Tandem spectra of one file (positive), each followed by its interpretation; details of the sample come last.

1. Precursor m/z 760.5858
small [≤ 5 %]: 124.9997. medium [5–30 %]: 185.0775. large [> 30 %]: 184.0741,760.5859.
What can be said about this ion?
phosphatidylcholine; PC 34:1; C42H82NO8P; [M+H]+. Only the total of carbons and double bonds is known. RT = 404 s.
Peak assignments: 124.9997: C2H6O4P+; 184.0741: C5H15NO4P+; 760.5859: C42H83NO8P+ precursor

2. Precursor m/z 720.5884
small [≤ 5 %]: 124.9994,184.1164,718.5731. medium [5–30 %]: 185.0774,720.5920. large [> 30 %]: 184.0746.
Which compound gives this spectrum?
[M+H]+ of PC O-32:0, C40H82NO7P (rule-based lipid annotation). RT = 387 s.
Peak assignments: 124.9994: C2H6O4P+; 720.5920: C40H83NO7P+ precursor

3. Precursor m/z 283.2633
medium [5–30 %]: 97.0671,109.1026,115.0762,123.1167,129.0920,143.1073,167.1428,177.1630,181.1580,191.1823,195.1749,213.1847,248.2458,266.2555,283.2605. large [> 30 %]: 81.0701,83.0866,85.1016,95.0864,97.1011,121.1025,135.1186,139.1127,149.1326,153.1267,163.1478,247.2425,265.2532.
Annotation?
Ion formula C18H35O2+; adduct and structure open. RT = 380 s.
Peak assignments: 81.0701: C6H9+; 83.0866: C6H11+; 85.1016: C6H13+; 95.0864: C7H11+; 97.1011: C7H13+; 115.0762: C6H11O2+; 121.1025: C9H13+; 123.1167: C9H15+; 129.0920: C7H13O2+; 139.1127: C9H15O+; 143.1073: C8H15O2+; 149.1326: C11H17+; 153.1267: C10H17O+; 167.1428: C11H19O+; 181.1580: C12H21O+; 195.1749: C13H23O+ loss of C5H12O; 213.1847: C13H25O2+ loss of C5H10; 247.2425: C18H31+ loss of 2 H2O; 265.2532: C18H33O+ loss of H2O; 283.2605: C18H35O2+ precursor

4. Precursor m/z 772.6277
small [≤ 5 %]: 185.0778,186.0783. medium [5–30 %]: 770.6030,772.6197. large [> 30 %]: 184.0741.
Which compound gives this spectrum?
Likely formula C44H86NO7P ([M+H]+, ion C44H87NO7P+). Likely class: Glycerophospholipids. RT = 397 s.
Peak assignments: 184.0741: C5H15NO4P+; 772.6197: C44H87NO7P+ precursor

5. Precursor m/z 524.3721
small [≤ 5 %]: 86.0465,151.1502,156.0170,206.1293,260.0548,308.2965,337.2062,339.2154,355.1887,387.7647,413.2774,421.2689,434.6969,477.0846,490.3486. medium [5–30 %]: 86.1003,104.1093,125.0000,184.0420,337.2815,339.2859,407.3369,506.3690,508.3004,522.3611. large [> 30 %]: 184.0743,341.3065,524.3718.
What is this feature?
Ion formula C26H55NO7P+; adduct and structure open. Likely class: Glycerophospholipids. RT = 409 s.
Peak assignments: 125.0000: C2H6O4P+; 308.2965: C20H38NO+; 341.3065: C21H41O3+; 355.1887: C15H32O7P+; 421.2689: C21H42O6P+; 524.3718: C26H55NO7P+ precursor

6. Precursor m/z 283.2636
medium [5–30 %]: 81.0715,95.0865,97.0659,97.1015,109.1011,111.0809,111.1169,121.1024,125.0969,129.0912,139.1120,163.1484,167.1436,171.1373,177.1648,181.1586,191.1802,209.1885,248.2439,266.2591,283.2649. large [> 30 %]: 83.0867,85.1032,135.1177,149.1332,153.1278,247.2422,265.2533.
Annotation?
Ion formula C18H35O2+; adduct and structure open. RT = 379 s.
Peak assignments: 83.0867: C6H11+; 95.0865: C7H11+; 97.0659: C6H9O+; 97.1015: C7H13+; 109.1011: C8H13+; 111.0809: C7H11O+; 111.1169: C8H15+; 121.1024: C9H13+; 125.0969: C8H13O+; 129.0912: C7H13O2+; 135.1177: C10H15+; 139.1120: C9H15O+; 149.1332: C11H17+; 153.1278: C10H17O+; 167.1436: C11H19O+; 171.1373: C10H19O2+; 181.1586: C12H21O+; 209.1885: C14H25O+ loss of C4H10O; 247.2422: C18H31+ loss of 2 H2O; 265.2533: C18H33O+ loss of H2O; 283.2649: C18H35O2+ precursor

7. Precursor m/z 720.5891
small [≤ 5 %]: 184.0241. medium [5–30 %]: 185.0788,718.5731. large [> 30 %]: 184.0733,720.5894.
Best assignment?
[M+H]+ of PC O-32:0, C40H82NO7P (rule-based lipid annotation). RT = 402 s.
Peak assignments: 184.0733: C5H15NO4P+; 720.5894: C40H83NO7P+ precursor

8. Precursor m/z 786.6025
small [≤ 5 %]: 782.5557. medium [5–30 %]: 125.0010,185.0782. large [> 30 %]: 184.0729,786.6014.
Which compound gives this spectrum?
PC 36:2, C44H84NO8P, [M+H]+; phosphatidylcholine by its class-specific fragments. RT = 384 s.
Peak assignments: 125.0010: C2H6O4P+; 184.0729: C5H15NO4P+; 786.6014: C44H85NO8P+ precursor

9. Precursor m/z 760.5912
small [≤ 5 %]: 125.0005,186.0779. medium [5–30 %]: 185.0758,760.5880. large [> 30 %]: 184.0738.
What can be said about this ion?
Likely formula C42H82NO8P ([M+H]+, ion C42H83NO8P+). Likely class: Glycerophospholipids. RT = 407 s.
Peak assignments: 125.0005: C2H6O4P+; 184.0738: C5H15NO4P+; 760.5880: C42H83NO8P+ precursor

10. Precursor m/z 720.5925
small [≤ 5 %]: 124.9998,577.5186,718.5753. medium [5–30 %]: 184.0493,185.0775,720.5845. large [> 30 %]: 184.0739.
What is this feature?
Lipid: PC O-32:0 (C40H82NO7P, [M+H]+). Sum composition; the individual chains are not resolved. RT = 401 s.
Peak assignments: 184.0739: C5H15NO4P+; 720.5845: C40H83NO7P+ precursor

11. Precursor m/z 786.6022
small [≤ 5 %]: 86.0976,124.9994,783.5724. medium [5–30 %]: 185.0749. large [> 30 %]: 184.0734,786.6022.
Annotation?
Level 3: PC 36:2 | C44H84NO8P | [M+H]+. RT = 404 s.
Peak assignments: 184.0734: C5H15NO4P+; 786.6022: C44H85NO8P+ precursor

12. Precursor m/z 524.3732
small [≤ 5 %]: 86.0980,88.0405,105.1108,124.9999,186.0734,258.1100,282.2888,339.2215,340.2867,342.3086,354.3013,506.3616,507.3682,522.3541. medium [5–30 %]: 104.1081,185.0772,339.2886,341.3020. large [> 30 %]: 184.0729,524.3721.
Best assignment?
Level 3: LPC 18:0 | C26H54NO7P | [M+H]+. RT = 411 s.
Peak assignments: 104.1081: C5H14NO+; 124.9999: C2H6O4P+; 184.0729: C5H15NO4P+; 258.1100: C8H21NO6P+; 339.2886: C21H39O3+; 354.3013: C21H40NO3+; 506.3616: C26H53NO6P+ loss of H2O; 524.3721: C26H55NO7P+ precursor

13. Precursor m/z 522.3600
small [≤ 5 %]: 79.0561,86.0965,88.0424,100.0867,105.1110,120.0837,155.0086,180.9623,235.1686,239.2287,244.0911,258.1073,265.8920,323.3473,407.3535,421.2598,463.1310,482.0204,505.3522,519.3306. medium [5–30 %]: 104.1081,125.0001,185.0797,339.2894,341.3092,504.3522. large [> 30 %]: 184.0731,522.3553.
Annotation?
C26H52NO7P, [M+H]+: LPC 18:1 or an isomer (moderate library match). Class: lysophosphatidylcholine. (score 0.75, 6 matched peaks). RT = 377 s.
Peak assignments: 86.0965: C5H12N+; 104.1081: C5H14NO+; 125.0001: C2H6O4P+; 184.0731: C5H15NO4P+; 339.2894: C21H39O3+; 522.3553: C26H53NO7P+ precursor

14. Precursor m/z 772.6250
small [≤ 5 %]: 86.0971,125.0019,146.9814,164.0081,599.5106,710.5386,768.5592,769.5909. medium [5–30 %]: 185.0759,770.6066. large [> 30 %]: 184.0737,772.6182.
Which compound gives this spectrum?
Likely formula C44H86NO7P ([M+H]+, ion C44H87NO7P+). Likely class: Glycerophospholipids. RT = 402 s.
Peak assignments: 184.0737: C5H15NO4P+; 772.6182: C44H87NO7P+ precursor

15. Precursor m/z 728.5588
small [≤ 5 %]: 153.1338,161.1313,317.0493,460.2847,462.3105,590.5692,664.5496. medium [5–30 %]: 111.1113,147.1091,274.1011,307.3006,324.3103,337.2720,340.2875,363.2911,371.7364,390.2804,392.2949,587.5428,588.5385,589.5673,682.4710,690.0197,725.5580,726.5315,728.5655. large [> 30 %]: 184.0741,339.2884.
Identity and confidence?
Ion formula probably C41H79NO7P+. Likely class: Glycerophospholipids. RT = 408 s.
Peak assignments: 161.1313: C12H17+; 184.0741: C5H15NO4P+; 307.3006: C21H39O+; 337.2720: C21H37O3+; 339.2884: C21H39O3+; 340.2875: C20H38NO3+; 363.2911: C23H39O3+; 390.2804: C27H36NO+; 460.2847: C23H43NO6P+; 587.5428: C39H71O3+; 588.5385: C38H70NO3+; 728.5655: C41H79NO7P+ precursor

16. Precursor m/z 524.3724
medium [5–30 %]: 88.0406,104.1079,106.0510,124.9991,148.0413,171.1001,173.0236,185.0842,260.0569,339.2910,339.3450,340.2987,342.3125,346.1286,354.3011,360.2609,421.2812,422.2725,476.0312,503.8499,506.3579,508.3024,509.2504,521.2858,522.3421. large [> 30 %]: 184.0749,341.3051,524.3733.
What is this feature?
lysophosphatidylcholine; LPC 18:0; C26H54NO7P; [M+H]+. RT = 399 s.
Peak assignments: 88.0406: C3H6NO2+; 104.1079: C5H14NO+; 106.0510: C3H8NO3+; 124.9991: C2H6O4P+; 339.2910: C21H39O3+; 340.2987: C24H38N+; 341.3051: C21H41O3+; 354.3011: C21H40NO3+; 506.3579: C26H53NO6P+ loss of H2O; 524.3733: C26H55NO7P+ precursor

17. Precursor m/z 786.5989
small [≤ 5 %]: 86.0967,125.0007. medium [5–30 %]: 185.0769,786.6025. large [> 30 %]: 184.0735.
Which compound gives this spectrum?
phosphatidylcholine; PC 36:2; C44H84NO8P; [M+H]+. Sum composition; the individual chains are not resolved. RT = 405 s.
Peak assignments: 184.0735: C5H15NO4P+; 786.6025: C44H85NO8P+ precursor

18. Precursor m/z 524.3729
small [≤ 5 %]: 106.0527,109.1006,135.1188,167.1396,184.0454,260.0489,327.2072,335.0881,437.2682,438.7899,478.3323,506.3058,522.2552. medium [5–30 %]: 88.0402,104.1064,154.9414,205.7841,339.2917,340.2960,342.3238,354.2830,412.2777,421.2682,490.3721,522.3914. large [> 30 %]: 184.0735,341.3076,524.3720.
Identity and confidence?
lysophosphatidylcholine; LPC 18:0; C26H54NO7P; [M+H]+. RT = 402 s.
Peak assignments: 88.0402: C3H6NO2+; 104.1064: C5H14NO+; 109.1006: C8H13+; 184.0735: C5H15NO4P+; 421.2682: C21H42O6P+; 437.2682: C21H42O7P+ loss of C5H13N; 478.3323: C24H49NO6P+ loss of C2H6O; 524.3720: C26H55NO7P+ precursor

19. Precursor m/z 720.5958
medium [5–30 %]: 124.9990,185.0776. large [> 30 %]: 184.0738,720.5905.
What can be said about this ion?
[M+H]+ of PC O-32:0, C40H82NO7P. RT = 403 s.
Peak assignments: 124.9990: C2H6O4P+; 184.0738: C5H15NO4P+; 720.5905: C40H83NO7P+ precursor

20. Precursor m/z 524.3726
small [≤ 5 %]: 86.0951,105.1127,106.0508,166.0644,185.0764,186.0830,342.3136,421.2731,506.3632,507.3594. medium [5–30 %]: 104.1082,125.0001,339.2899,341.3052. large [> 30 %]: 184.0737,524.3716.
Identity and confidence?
lysophosphatidylcholine; LPC 18:0; C26H54NO7P; [M+H]+. RT = 411 s.
Peak assignments: 104.1082: C5H14NO+; 125.0001: C2H6O4P+; 184.0737: C5H15NO4P+; 339.2899: C21H39O3+; 341.3052: C21H41O3+; 506.3632: C26H53NO6P+ loss of H2O; 524.3716: C26H55NO7P+ precursor

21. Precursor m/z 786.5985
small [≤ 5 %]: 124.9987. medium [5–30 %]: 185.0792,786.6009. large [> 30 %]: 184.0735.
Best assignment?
Fragments are those of a phosphatidylcholine. Mass fits PC 36:2, C44H84NO8P, as [M+H]+. RT = 386 s.
Peak assignments: 124.9987: C2H6O4P+; 184.0735: C5H15NO4P+; 786.6009: C44H85NO8P+ precursor

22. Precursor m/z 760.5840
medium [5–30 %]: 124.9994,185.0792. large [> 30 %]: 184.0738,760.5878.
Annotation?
Lipid: PC 34:1 (C42H82NO8P, [M+H]+). RT = 409 s.
Peak assignments: 124.9994: C2H6O4P+; 184.0738: C5H15NO4P+; 760.5878: C42H83NO8P+ precursor

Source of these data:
Organism: Homo sapiens
Instrument: impact
Extract: ethanol-water (9:1)
Time: day 18
Method: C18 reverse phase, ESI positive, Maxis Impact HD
Clinical group: healthy
Material: feces
Project: Malawi Legume Study
